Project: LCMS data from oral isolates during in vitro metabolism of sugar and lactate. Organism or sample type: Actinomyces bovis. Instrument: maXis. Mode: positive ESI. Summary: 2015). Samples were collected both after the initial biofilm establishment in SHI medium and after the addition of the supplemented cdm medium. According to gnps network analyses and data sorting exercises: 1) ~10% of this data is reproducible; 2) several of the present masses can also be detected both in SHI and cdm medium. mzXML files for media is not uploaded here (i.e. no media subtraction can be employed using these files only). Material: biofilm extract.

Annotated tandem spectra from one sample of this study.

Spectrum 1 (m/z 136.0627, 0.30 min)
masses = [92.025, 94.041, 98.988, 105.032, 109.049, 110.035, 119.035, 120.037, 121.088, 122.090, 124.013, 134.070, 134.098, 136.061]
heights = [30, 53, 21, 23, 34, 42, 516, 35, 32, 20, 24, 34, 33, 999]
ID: Composition C5H6N5+; not identified further. Class: Imidazopyrimidines.
Fragment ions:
m/z 92.025 C4H2N3+ (loss of CH4N2)
m/z 94.041 C4H4N3+ (loss of CH2N2)
m/z 109.049 C4H5N4+ (loss of HCN)
m/z 119.035 C5H3N4+ (loss of NH3)
m/z 136.061 precursor

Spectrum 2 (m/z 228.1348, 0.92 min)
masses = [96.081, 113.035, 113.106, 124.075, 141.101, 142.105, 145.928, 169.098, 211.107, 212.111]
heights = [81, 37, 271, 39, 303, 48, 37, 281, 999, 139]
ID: C10H18N3O3+; most likely C10H17N3O3 as [M+H]+. No structure assigned. Class: Carboxylic acids and derivatives.
Fragment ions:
m/z 96.081 C6H10N+ (loss of C4H8N2O3)
m/z 113.106 C6H13N2+ (loss of C4H5NO3)
m/z 141.101 C7H13N2O+ (loss of C3H5NO2)
m/z 169.098 C8H13N2O2+ (loss of C2H5NO)
m/z 211.107 C10H15N2O3+ (loss of NH3)
Chance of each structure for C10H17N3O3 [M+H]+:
Cordycedipeptide A, CCC(C)C1NC(=O)C(CC(N)=O)NC1=O 39%
CC(C)CC1NC(=O)C(CC(N)=O)NC1=O 20%
something else 41%

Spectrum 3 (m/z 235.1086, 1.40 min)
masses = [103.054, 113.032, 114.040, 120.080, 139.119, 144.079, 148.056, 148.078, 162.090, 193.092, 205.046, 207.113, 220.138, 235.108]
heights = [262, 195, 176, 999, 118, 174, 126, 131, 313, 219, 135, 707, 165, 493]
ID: Composition C12H15N2O3+; not identified further.
Fragment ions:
m/z 103.054 C8H7+ (loss of C4H8N2O3)
m/z 120.080 C8H10N+ (loss of C4H5NO3)
m/z 144.079 C10H10N+ (loss of C2H5NO3)
m/z 162.090 C10H12NO+ (loss of C2H3NO2)
m/z 207.113 C11H15N2O2+ (loss of CO)
m/z 235.108 precursor
Chance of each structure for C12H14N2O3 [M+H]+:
CYCLO(-PHE-SER), O=C1NC(Cc2ccccc2)C(=O)NC1CO 19%
something else 81%

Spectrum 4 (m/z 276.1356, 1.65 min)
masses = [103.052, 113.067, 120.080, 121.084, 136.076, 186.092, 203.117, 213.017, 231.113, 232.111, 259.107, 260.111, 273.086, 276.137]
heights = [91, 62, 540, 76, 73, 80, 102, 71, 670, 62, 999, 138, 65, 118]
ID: Ion formula probably C14H18N3O3+.
Fragment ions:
m/z 103.052 C8H7+ (loss of C6H11N3O3)
m/z 120.080 C8H10N+ (loss of C6H8N2O3)
m/z 136.076 C8H10NO+ (loss of C6H8N2O2)
m/z 186.092 C12H12NO+ (loss of C2H6N2O2)
m/z 203.117 C12H15N2O+ (loss of C2H3NO2)
m/z 231.113 C13H15N2O2+ (loss of CH3NO)
m/z 259.107 C14H15N2O3+ (loss of NH3)

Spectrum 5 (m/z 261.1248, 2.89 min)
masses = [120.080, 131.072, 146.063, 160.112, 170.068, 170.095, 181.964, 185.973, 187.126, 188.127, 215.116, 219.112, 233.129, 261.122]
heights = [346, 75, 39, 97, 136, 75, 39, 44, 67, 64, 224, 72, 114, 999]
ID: C14H17N2O3+; most likely C14H16N2O3 as [M+H]+. No structure assigned.
Fragment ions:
m/z 120.080 C8H10N+ (loss of C6H7NO3)
m/z 131.072 C6H11O3+ (loss of C8H6N2)
m/z 160.112 C11H14N+ (loss of C3H3NO3)
m/z 170.095 C12H12N+ (loss of C2H5NO3)
m/z 215.116 C13H15N2O+ (loss of CH2O2)
m/z 219.112 C12H15N2O2+ (loss of C2H2O)
m/z 233.129 C13H17N2O2+ (loss of CO)
m/z 261.122 precursor

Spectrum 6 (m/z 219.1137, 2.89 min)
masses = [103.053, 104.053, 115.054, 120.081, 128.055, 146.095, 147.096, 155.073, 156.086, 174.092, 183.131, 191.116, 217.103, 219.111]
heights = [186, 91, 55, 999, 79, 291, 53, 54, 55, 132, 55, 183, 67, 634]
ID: C12H15N2O2+; most likely C12H14N2O2 as [M+H]+. No structure assigned. Class: Carboxylic acids and derivatives.
Fragment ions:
m/z 103.053 C8H7+ (loss of C4H8N2O2)
m/z 115.054 C9H7+ (loss of C3H8N2O2)
m/z 120.081 C8H10N+ (loss of C4H5NO2)
m/z 146.095 C10H12N+ (loss of C2H3NO2)
m/z 174.092 C11H12NO+ (loss of CH3NO)
m/z 191.116 C11H15N2O+ (loss of CO)
m/z 219.111 precursor
Chance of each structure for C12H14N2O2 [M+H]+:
Cyclo(L-Phe-Ala), CC1NC(=O)C(Cc2ccccc2)NC1=O 52%
something else 48%

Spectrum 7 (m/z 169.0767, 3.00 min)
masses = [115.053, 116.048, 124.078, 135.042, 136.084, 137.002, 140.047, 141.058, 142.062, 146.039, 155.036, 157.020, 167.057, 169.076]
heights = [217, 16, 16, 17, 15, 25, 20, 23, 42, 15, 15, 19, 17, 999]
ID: C11H9N2+; most likely C11H8N2 as [M+H]+. No structure assigned.
Fragment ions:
m/z 115.053 C9H7+ (loss of C2H2N2)
m/z 116.048 C8H6N+ (loss of C3H3N)
m/z 169.076 precursor

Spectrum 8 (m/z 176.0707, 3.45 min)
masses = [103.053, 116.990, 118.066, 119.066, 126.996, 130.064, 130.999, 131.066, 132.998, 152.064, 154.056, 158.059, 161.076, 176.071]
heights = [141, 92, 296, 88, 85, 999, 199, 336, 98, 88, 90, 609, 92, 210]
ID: C10H10NO2+; most likely C10H9NO2 as [M+H]+. No structure assigned.
Fragment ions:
m/z 103.053 C8H7+ (loss of C2H3NO2)
m/z 118.066 C8H8N+ (loss of C2H2O2)
m/z 130.064 C9H8N+ (loss of CH2O2)
m/z 158.059 C10H8NO+ (loss of H2O)
m/z 176.071 precursor

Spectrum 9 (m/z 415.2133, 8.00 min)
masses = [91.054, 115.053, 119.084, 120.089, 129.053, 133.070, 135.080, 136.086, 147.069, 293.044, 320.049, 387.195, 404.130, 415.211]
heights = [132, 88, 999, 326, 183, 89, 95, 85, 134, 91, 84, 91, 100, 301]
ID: Composition C24H31O6+; not identified further.
Fragment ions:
m/z 91.054 C7H7+
m/z 115.053 C9H7+
m/z 119.084 C9H11+
m/z 129.053 C6H9O3+
m/z 135.080 C9H11O+
m/z 415.211 precursor

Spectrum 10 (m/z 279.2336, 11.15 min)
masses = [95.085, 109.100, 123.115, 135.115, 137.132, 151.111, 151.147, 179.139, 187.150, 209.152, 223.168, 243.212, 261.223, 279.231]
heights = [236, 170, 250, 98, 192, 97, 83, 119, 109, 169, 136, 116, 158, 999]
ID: Composition C18H31O2+; not identified further.
Fragment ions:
m/z 95.085 C7H11+ (loss of C11H20O2)
m/z 109.100 C8H13+ (loss of C10H18O2)
m/z 123.115 C9H15+ (loss of C9H16O2)
m/z 135.115 C10H15+ (loss of C8H16O2)
m/z 137.132 C10H17+ (loss of C8H14O2)
m/z 151.111 C10H15O+ (loss of C8H16O)
m/z 151.147 C11H19+ (loss of C7H12O2)
m/z 209.152 C13H21O2+ (loss of C5H10)
m/z 223.168 C14H23O2+ (loss of C4H8)
m/z 243.212 C18H27+ (loss of 2 H2O)
m/z 261.223 C18H29O+ (loss of H2O)
m/z 279.231 precursor

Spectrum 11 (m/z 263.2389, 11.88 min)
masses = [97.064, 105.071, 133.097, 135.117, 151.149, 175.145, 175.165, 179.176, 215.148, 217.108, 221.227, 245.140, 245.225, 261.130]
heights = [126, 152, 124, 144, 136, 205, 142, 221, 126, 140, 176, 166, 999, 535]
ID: Composition C18H31O+; not identified further.
Fragment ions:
m/z 97.064 C6H9O+ (loss of C12H22)
m/z 105.071 C8H9+ (loss of C10H22O)
m/z 135.117 C10H15+ (loss of C8H16O)
m/z 151.149 C11H19+ (loss of C7H12O)
m/z 221.227 C16H29+ (loss of C2H2O)
m/z 245.225 C18H29+ (loss of H2O)

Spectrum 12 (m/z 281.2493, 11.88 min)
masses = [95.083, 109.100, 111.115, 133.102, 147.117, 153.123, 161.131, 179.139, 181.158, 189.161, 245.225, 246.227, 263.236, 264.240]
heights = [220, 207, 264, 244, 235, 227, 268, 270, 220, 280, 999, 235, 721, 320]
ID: Composition C18H33O2+; not identified further.
Fragment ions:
m/z 109.100 C8H13+ (loss of C10H20O2)
m/z 111.115 C8H15+ (loss of C10H18O2)
m/z 133.102 C10H13+ (loss of C8H20O2)
m/z 147.117 C11H15+ (loss of C7H18O2)
m/z 181.158 C12H21O+ (loss of C6H12O)
m/z 245.225 C18H29+ (loss of 2 H2O)
m/z 263.236 C18H31O+ (loss of H2O)

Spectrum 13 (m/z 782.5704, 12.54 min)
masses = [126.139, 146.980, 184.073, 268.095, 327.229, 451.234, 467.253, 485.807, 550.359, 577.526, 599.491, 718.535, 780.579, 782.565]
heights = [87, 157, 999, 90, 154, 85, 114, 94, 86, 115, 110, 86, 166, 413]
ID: Composition C42H82NNaO8P+; not identified further. Class: Glycerophospholipids. Another ion of the same compound would help confirm this.
Fragment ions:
m/z 467.253 C23H41NaO6P+
m/z 550.359 C29H54NNaO5P+
m/z 782.565 precursor

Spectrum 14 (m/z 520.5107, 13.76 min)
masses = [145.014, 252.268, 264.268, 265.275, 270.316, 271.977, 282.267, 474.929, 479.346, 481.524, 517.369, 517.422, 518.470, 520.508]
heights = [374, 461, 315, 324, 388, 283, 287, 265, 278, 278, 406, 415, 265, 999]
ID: Lipid: Cer 18:1;O2/16:0 (C34H67NO3, [M+H-H2O]+).
Fragment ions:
m/z 252.268 C17H34N+
m/z 264.268 C18H34N+
m/z 270.316 C18H40N+
m/z 520.508 precursor
